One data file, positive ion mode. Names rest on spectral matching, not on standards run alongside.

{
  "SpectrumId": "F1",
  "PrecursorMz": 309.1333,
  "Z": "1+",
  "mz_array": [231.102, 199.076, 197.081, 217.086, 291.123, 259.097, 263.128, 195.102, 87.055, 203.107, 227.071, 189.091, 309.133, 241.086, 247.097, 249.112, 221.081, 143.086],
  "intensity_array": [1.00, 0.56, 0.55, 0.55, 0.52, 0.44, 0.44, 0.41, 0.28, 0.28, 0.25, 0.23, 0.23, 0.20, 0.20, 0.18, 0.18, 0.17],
  "ion": ["C14H15O3+ (C2H6O3 lost)", "C13H11O2+", "C10H13O4+", "C13H13O3+ (C3H8O3 lost)", "C16H19O5+ (H2O lost)", "C15H15O4+ (CH6O2 lost)", "C15H19O4+ (CH2O2 lost)", "C11H15O3+", "", "C13H15O2+", "C14H11O3+ (C2H10O3 lost)", "C12H13O2+", "C16H21O6+ (precursor)", "C15H13O3+ (CH8O3 lost)", "C14H15O4+ (C2H6O2 lost)", "C14H17O4+ (C2H4O2 lost)", "C12H13O4+ (C4H8O2 lost)", "C11H11+"]
}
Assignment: Ion C16H21O6+, likely [M+H]+ of C16H20O6; structure open. Likely class: Prenol lipids. (p = 0.97). Elutes at 7.7 min.
Candidates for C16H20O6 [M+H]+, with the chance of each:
- COC1=C(OC)C(=O)C(CCC2(C)CCC(=O)O2)=C(C)C1=O 0.30
- COC1=C(OC)C(=O)C(CC=C(C)CCC(=O)O)=C(C)C1=O 0.17
- COCC12C(=O)C(OC)=CC(=O)C1CC=C(C)C2CC(=O)O 0.09
- C=CCC1=C(C(C)(C)CC(=O)O)C(=O)C(OC)=C(OC)C1=O 0.04
- none of these 0.40

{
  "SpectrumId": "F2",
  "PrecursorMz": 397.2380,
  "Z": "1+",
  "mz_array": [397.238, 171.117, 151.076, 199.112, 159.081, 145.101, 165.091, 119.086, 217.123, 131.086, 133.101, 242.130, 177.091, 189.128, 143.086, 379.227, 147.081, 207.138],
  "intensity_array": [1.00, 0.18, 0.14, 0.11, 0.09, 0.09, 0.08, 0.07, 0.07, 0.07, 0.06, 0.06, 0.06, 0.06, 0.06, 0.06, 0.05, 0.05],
  "ion": ["C25H33O4+ (precursor)", "C13H15+", "C9H11O2+", "C14H15O+", "C11H11O+", "C11H13+", "C10H13O2+", "C9H11+", "C14H17O2+", "C10H11+", "C10H13+", "C16H18O2+•", "C11H13O2+", "C13H17O+", "C11H11+", "C25H31O3+ (H2O lost)", "C10H11O+", "C13H19O2+"]
}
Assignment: Ion formula C25H33O4+; adduct and structure open. Likely class: Prenol lipids. (p = 1.00). Elutes at 7.5 min.

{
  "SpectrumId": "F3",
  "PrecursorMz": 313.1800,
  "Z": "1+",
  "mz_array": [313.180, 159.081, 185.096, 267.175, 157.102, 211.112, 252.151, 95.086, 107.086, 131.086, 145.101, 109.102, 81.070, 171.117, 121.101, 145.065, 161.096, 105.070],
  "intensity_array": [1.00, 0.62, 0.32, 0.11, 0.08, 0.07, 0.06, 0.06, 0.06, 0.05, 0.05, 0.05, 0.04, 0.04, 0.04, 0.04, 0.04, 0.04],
  "ion": ["C20H25O3+ (precursor)", "C11H11O+", "C13H13O+", "C19H23O+ (CH2O2 lost)", "C12H13+", "C15H15O+", "", "C7H11+", "C8H11+", "C10H11+", "C11H13+", "C8H13+", "C6H9+", "C13H15+", "C9H13+", "C10H9O+", "C11H13O+", "C8H9+"]
}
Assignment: Ion formula C20H25O3+; adduct and structure open. Likely class: Prenol lipids. (p = 1.00). Elutes at 8.0 min.

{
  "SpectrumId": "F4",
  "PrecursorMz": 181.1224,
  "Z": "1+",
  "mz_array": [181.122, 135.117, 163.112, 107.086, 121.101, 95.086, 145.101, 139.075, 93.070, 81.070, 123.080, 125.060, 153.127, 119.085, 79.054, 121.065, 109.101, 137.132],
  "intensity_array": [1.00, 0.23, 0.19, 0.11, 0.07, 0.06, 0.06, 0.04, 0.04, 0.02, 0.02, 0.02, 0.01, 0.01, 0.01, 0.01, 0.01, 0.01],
  "ion": ["C11H17O2+ (precursor)", "C10H15+ (CH2O2 lost)", "C11H15O+ (H2O lost)", "C8H11+ (C3H6O2 lost)", "C9H13+ (C2H4O2 lost)", "C7H11+ (C4H6O2 lost)", "C11H13+ (2 H2O lost)", "C8H11O2+ (C3H6 lost)", "C7H9+ (C4H8O2 lost)", "C6H9+", "C8H11O+ (C3H6O lost)", "C7H9O2+ (C4H8 lost)", "C10H17O+ (CO lost)", "C9H11+ (C2H6O2 lost)", "C6H7+", "C8H9O+ (C3H8O lost)", "C8H13+ (C3H4O2 lost)", "C10H17+ (CO2 lost)"]
}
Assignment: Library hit: Dihydroactinidiolide; C11H16O2; [M+H]+; C1CCC2(C)OC(=O)C=C2C1(C)C. Belongs to Benzofurans. Elutes at 7.8 min.

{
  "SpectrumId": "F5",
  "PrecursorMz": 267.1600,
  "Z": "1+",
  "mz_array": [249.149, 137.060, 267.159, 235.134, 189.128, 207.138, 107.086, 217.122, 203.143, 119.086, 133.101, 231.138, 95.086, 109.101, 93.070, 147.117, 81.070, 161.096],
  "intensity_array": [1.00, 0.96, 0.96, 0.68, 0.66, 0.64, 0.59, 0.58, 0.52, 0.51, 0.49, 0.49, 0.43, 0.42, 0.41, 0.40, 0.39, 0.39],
  "ion": ["C15H21O3+ (H2O lost)", "C8H9O2+", "C15H23O4+ (precursor)", "C14H19O3+ (CH4O lost)", "C13H17O+ (C2H6O3 lost)", "C13H19O2+ (C2H4O2 lost)", "C8H11+", "C14H17O2+ (CH6O2 lost)", "C14H19O+ (CH2O2 + H2O lost)", "C9H11+", "C10H13+", "C15H19O2+ (2 H2O lost)", "C7H11+", "C8H13+", "C7H9+", "C11H15+", "C6H9+", "C11H13O+"]
}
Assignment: Ion formula C15H23O4+; adduct and structure open. (p = 1.00). Elutes at 7.4 min.

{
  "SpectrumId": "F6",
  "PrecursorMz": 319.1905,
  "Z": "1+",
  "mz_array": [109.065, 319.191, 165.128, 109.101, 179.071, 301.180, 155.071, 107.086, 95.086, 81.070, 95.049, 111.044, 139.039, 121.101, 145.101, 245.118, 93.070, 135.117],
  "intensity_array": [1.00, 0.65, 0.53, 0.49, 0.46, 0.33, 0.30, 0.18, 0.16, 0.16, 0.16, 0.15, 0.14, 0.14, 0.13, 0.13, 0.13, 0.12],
  "ion": ["C7H9O+", "C19H27O4+ (precursor)", "C11H17O+", "C8H13+", "C10H11O3+", "C19H25O3+ (H2O lost)", "C8H11O3+", "C8H11+", "C7H11+", "C6H9+", "C6H7O+", "C6H7O2+", "C7H7O3+", "C9H13+", "C11H13+", "C15H17O3+ (C4H10O lost)", "C7H9+", "C10H15+"]
}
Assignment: Ion formula C19H27O4+; adduct and structure open. (p = 0.99). Elutes at 7.6 min.

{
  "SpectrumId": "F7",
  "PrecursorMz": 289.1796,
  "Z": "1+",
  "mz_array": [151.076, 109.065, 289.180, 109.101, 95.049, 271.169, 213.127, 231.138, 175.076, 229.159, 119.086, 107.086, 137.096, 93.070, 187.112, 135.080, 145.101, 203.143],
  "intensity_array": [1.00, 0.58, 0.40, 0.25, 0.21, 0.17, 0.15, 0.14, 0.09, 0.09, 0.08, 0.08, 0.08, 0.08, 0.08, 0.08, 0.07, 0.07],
  "ion": ["C9H11O2+", "C7H9O+", "C18H25O3+ (precursor)", "C8H13+", "C6H7O+", "C18H23O2+ (H2O lost)", "C15H17O+ (C3H8O2 lost)", "C15H19O2+ (C3H6O lost)", "C11H11O2+", "C16H21O+ (C2H4O2 lost)", "C9H11+", "C8H11+", "C9H13O+", "C7H9+", "C13H15O+", "C9H11O+", "C11H13+", "C14H19O+ (C4H6O2 lost)"]
}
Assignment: Ion formula C18H25O3+; adduct and structure open. (p = 1.00). Elutes at 7.9 min.

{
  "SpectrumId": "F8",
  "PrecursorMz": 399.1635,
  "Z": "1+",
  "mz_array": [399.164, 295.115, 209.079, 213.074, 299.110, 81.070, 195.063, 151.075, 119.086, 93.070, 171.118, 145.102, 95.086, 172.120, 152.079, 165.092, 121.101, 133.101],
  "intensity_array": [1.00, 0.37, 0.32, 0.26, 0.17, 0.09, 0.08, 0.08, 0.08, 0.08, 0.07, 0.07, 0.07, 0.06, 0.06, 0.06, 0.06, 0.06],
  "ion": ["C17H28NaO9+ (precursor)", "C13H20NaO6+", "C9H14NaO4+", "C8H14NaO5+", "C12H20NaO7+", "C6H9+", "C8H12NaO4+", "C9H11O2+", "C9H11+", "C7H9+", "C13H15+", "C11H13+", "C7H11+", "", "", "C10H13O2+", "C9H13+", "C10H13+"]
}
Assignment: Ion C17H28NaO9+, likely [M+Na]+ of C17H28O9; structure open. Likely class: Carboxylic acids and derivatives. (p = 0.96). Elutes at 7.5 min.
Candidates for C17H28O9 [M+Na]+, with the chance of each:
- COC(=O)CC(C)OC(=O)CC(C)OC(=O)CC(C)OC(=O)CC(C)O (in silico) 0.15
- none of these 0.85

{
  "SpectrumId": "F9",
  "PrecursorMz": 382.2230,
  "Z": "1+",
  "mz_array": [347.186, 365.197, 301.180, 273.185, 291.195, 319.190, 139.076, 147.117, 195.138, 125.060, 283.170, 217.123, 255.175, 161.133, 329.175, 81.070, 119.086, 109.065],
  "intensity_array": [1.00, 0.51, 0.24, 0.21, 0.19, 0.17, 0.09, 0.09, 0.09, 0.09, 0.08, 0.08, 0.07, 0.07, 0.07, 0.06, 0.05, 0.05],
  "ion": ["C20H27O5+ (H2O + NH3 lost)", "C20H29O6+ (NH3 lost)", "C19H25O3+ (CH7NO3 lost)", "C18H25O2+", "C18H27O3+ (C2H5NO3 lost)", "C19H27O4+ (CH5NO2 lost)", "C8H11O2+", "C11H15+", "C12H19O2+", "C7H9O2+", "C19H23O2+ (CH9NO4 lost)", "C14H17O2+", "C18H23O+", "C12H17+", "C20H25O4+ (2 H2O + NH3 lost)", "C6H9+", "C9H11+", "C7H9O+"]
}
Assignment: Ion C20H32NO6+, likely [M+NH4]+ of C20H28O6; structure open. (p = 0.98). Elutes at 8.0 min.

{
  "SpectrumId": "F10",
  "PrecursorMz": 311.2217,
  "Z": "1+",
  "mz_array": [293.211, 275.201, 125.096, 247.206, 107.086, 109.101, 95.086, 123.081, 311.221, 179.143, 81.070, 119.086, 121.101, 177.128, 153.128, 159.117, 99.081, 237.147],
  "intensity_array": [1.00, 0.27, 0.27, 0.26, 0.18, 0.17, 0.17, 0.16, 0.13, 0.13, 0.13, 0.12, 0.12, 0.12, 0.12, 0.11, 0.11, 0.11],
  "ion": ["C18H29O3+ (H2O lost)", "C18H27O2+ (2 H2O lost)", "C8H13O+", "C17H27O+ (CH2O2 + H2O lost)", "C8H11+", "C8H13+", "C7H11+", "C8H11O+", "C18H31O4+ (precursor)", "C12H19O+", "C6H9+", "C9H11+", "C9H13+", "C12H17O+", "C10H17O+", "C12H15+", "C6H11O+", ""]
}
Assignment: Ion formula C18H31O4+; adduct and structure open. (p = 0.99). Elutes at 8.0 min.

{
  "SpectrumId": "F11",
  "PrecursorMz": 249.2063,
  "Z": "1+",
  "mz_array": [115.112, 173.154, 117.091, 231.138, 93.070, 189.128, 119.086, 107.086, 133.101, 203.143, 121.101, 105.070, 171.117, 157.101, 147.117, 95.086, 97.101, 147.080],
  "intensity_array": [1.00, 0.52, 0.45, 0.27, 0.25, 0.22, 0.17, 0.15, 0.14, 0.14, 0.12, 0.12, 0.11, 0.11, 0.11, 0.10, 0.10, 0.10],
  "ion": ["C7H15O+", "C10H21O2+ (C3H8O2 lost)", "C6H13O2+", "", "C7H9+", "", "C9H11+", "C8H11+", "C10H13+", "", "C9H13+", "C8H9+", "", "", "C11H15+", "C7H11+", "C7H13+", ""]
}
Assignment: Ion C13H29O4+, likely [M+H]+ of C13H28O4; structure open. Likely class: Organooxygen compounds. (p = 0.97). Elutes at 8.1 min.

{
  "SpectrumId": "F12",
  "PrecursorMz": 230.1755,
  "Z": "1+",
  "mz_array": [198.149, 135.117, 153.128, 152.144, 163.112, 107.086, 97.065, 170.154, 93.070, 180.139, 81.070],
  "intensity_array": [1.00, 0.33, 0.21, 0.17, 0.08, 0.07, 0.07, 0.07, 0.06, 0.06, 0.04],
  "ion": ["C11H20NO2+ (CH4O lost)", "C10H15+ (C2H9NO3 lost)", "C10H17O+ (C2H7NO2 lost)", "C10H18N+ (C2H6O3 lost)", "C11H15O+ (CH9NO2 lost)", "C8H11+", "C6H9O+", "C10H20NO+ (C2H4O2 lost)", "C7H9+", "C11H18NO+ (CH6O2 lost)", "C6H9+"]
}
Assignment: Ion C12H24NO3+, likely [M+H]+ of C12H23NO3; structure open. Likely class: Fatty Acyls. (p = 1.00). Elutes at 7.4 min.

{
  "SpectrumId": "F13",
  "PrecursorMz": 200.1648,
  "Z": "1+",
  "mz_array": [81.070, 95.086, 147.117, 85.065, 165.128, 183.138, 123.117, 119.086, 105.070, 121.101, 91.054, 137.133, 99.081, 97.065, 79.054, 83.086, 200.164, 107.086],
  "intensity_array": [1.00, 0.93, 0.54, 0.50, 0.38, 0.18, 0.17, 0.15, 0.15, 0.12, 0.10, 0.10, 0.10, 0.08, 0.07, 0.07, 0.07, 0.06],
  "ion": ["C6H9+", "C7H11+", "C11H15+ (2 H2O + NH3 lost)", "C5H9O+", "C11H17O+ (H2O + NH3 lost)", "C11H19O2+ (NH3 lost)", "C9H15+ (C2H7NO2 lost)", "C9H11+ (C2H11NO2 lost)", "C8H9+ (C3H13NO2 lost)", "C9H13+ (C2H9NO2 lost)", "C7H7+", "C10H17+ (CH5NO2 lost)", "C6H11O+", "C6H9O+", "C6H7+", "C6H11+", "C11H22NO2+ (precursor)", "C8H11+ (C3H11NO2 lost)"]
}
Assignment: Ion formula C11H22NO2+; adduct and structure open. (p = 0.96). Elutes at 7.7 min.

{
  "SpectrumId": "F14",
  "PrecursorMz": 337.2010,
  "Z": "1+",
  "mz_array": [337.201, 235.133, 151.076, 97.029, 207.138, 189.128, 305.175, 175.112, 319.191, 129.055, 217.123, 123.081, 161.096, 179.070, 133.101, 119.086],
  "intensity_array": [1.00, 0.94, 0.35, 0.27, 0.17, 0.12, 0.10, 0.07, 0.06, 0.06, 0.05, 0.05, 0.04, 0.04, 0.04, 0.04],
  "ion": ["C19H29O5+ (precursor)", "C14H19O3+", "C9H11O2+", "C5H5O2+", "C13H19O2+", "C13H17O+", "C18H25O4+ (CH4O lost)", "C12H15O+", "C19H27O4+ (H2O lost)", "C6H9O3+", "C14H17O2+", "C8H11O+", "C11H13O+", "C10H11O3+", "C10H13+", "C9H11+"]
}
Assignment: Ion C19H29O5+, likely [M+H]+ of C19H28O5; structure open. (p = 0.83). Elutes at 7.8 min.

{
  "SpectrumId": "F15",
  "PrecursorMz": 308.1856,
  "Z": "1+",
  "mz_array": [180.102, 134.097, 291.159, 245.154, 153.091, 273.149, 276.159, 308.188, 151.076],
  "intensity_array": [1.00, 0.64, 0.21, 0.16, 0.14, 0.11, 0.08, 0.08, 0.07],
  "ion": ["C10H14NO2+", "C9H12N+", "C17H23O4+ (NH3 lost)", "C16H21O2+ (CH5NO2 lost)", "C9H13O2+", "C17H21O3+ (H2O + NH3 lost)", "C16H22NO3+ (CH4O lost)", "C17H26NO4+ (precursor)", "C9H11O2+"]
}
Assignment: Tentative composition C17H26NO4+. (p = 0.85). Elutes at 8.1 min.

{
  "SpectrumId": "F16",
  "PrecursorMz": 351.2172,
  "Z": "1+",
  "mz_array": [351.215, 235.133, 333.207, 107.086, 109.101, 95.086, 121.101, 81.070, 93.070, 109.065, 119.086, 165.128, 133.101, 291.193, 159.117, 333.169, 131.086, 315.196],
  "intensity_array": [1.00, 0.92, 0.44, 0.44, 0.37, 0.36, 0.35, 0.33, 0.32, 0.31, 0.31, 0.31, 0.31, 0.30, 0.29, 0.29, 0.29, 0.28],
  "ion": ["C20H31O5+ (precursor)", "C14H19O3+", "C20H29O4+ (H2O lost)", "C8H11+", "C8H13+", "C7H11+", "C9H13+", "C6H9+", "C7H9+", "C7H9O+", "C9H11+", "C11H17O+", "C10H13+", "", "C12H15+", "", "C10H11+", "C20H27O3+ (2 H2O lost)"]
}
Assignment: Ion formula C20H31O5+; adduct and structure open. (p = 1.00). Elutes at 8.0 min.

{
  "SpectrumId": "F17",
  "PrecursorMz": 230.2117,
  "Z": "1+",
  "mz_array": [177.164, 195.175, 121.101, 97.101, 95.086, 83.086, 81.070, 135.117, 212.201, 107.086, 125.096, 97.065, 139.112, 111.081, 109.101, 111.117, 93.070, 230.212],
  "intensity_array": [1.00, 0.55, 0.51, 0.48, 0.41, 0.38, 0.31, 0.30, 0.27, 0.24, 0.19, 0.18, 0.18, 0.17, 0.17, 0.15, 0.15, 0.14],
  "ion": ["C13H21+ (2 H2O + NH3 lost)", "C13H23O+ (H2O + NH3 lost)", "C9H13+", "C7H13+", "C7H11+", "C6H11+", "C6H9+", "C10H15+ (C3H13NO2 lost)", "C13H26NO+ (H2O lost)", "C8H11+", "C8H13O+", "C6H9O+", "", "C7H11O+", "C8H13+", "C8H15+", "C7H9+", "C13H28NO2+ (precursor)"]
}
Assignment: Ion formula C13H28NO2+; adduct and structure open. Likely class: Fatty Acyls. (p = 0.99). Elutes at 7.6 min.

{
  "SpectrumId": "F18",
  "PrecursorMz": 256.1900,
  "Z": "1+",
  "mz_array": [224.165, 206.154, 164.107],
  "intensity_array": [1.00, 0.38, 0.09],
  "ion": ["C13H22NO2+ (CH4O lost)", "C13H20NO+ (CH6O2 lost)", ""]
}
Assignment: Ion C14H26NO3+, likely [M+H]+ of C14H25NO3; structure open. (p = 0.96). Elutes at 8.0 min.

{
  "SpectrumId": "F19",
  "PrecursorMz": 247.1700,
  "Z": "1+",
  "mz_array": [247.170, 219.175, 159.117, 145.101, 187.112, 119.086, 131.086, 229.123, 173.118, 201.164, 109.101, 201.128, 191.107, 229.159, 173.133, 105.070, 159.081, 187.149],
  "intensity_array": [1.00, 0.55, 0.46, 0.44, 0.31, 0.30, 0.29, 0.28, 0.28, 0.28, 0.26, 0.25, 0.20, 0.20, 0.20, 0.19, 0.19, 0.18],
  "ion": ["C16H23O2+ (precursor)", "C15H23O+ (CO lost)", "C12H15+ (C4H8O2 lost)", "C11H13+", "C13H15O+ (C3H8O lost)", "C9H11+", "C10H11+", "", "", "C15H21+ (CH2O2 lost)", "C8H13+", "C14H17O+ (C2H6O lost)", "C12H15O2+ (C4H8 lost)", "C16H21O+ (H2O lost)", "C13H17+ (C3H6O2 lost)", "C8H9+", "C11H11O+ (C5H12O lost)", "C14H19+ (C2H4O2 lost)"]
}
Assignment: Ion formula C16H23O2+; adduct and structure open. (p = 1.00). Elutes at 7.7 min.

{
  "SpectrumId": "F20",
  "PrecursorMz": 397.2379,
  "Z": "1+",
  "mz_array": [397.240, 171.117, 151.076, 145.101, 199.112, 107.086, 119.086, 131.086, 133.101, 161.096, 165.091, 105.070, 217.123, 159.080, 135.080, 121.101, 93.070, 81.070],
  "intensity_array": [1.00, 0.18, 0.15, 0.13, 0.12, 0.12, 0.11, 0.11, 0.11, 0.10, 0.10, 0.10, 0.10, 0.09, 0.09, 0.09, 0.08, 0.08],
  "ion": ["C25H33O4+ (precursor)", "C13H15+", "C9H11O2+", "C11H13+", "C14H15O+", "C8H11+", "C9H11+", "C10H11+", "C10H13+", "C11H13O+", "C10H13O2+", "C8H9+", "C14H17O2+", "C11H11O+", "C9H11O+", "C9H13+", "C7H9+", "C6H9+"]
}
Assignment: Ion formula C25H33O4+; adduct and structure open. Likely class: Prenol lipids. (p = 1.00). Elutes at 7.9 min.

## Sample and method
Source given for the study: environmental samples
Instrument: Q Exactive
Study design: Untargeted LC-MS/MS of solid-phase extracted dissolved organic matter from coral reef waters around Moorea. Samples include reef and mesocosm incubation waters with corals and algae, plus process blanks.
Setting: coral reef, Moorea
Material: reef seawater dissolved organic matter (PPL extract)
Extract: solid-phase extraction (PPL)
Title: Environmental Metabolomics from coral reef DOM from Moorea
